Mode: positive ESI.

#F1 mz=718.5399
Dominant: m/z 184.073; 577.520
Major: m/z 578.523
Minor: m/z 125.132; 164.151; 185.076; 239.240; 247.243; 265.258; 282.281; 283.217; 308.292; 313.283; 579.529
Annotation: Composition C39H77NO8P+; not identified further. Likely class: Glycerophospholipids. (p = 1.00). tR 766 s.
Fragment ions: 577.520: C37H69O4+ (loss of C2H8NO4P); 308.292: C20H38NO+; 125.132: C9H17+

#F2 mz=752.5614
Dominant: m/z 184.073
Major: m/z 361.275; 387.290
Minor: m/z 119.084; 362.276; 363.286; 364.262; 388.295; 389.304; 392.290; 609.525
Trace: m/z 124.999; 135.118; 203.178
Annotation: Composition C43H79NO7P+; not identified further. Likely class: Glycerophospholipids. (p = 0.93). tR 740 s.
Fragment ions: 609.525: C41H69O3+ (loss of C2H10NO4P); 389.304: C25H41O3+; 364.262: C25H34NO+; 363.286: C23H39O3+; 203.178: C15H23+; 124.999: C2H6O4P+; 119.084: C9H11+

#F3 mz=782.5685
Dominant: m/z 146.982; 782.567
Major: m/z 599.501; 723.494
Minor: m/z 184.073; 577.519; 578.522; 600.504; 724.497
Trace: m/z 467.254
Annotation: Likely formula C42H82NO8P ([M+Na]+, ion C42H82NNaO8P+). Likely class: Glycerophospholipids. (p = 0.96). tR 975 s.
Fragment ions: 782.567: precursor; 723.494: C39H73NaO8P+ (loss of C3H9N); 467.254: C23H41NaO6P+; 146.982: C2H5NaO4P+

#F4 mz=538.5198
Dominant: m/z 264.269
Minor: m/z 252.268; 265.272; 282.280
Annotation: Head-group and chain ions give ceramide: Cer 18:1;O2/16:0, C34H67NO3, [M+H]+. Double-bond positions are not determined. tR 765 s.
Fragment ions: 282.280: C18H36NO+; 252.268: C17H34N+

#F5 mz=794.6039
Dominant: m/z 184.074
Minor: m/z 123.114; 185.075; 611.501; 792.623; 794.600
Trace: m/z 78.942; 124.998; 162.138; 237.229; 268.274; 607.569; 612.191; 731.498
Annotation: Level 3: PC O-38:5 | C46H84NO7P | [M+H]+. tR 772 s.
Fragment ions: 794.600: precursor; 184.074: C12H10NO+; 124.998: C2H6O4P+

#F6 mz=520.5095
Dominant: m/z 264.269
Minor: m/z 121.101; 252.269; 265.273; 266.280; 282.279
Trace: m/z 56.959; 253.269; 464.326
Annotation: Lipid: Cer 18:1;O2/16:0 (C34H67NO3, [M+H-H2O]+). tR 765 s.
Fragment ions: 282.279: C18H36NO+; 264.269: C18H34N+; 252.269: C17H34N+; 121.101: C9H13+

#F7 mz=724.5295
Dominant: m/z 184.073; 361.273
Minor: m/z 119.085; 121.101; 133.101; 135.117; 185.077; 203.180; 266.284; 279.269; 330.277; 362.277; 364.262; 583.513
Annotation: Composition C41H75NO7P+; not identified further. Likely class: Glycerophospholipids. (p = 0.99). tR 740 s.
Fragment ions: 361.273: C23H37O3+; 330.277: C22H36NO+; 279.269: C19H35O+; 266.284: C18H36N+; 203.180: C15H23+; 135.117: C10H15+; 133.101: C10H13+; 121.101: C9H13+; 119.085: C9H11+

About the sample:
Sample origin: Homo sapiens
Instrument: maXis
Method: organic extract, maXis
Material: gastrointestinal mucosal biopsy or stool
Title: Human dataset
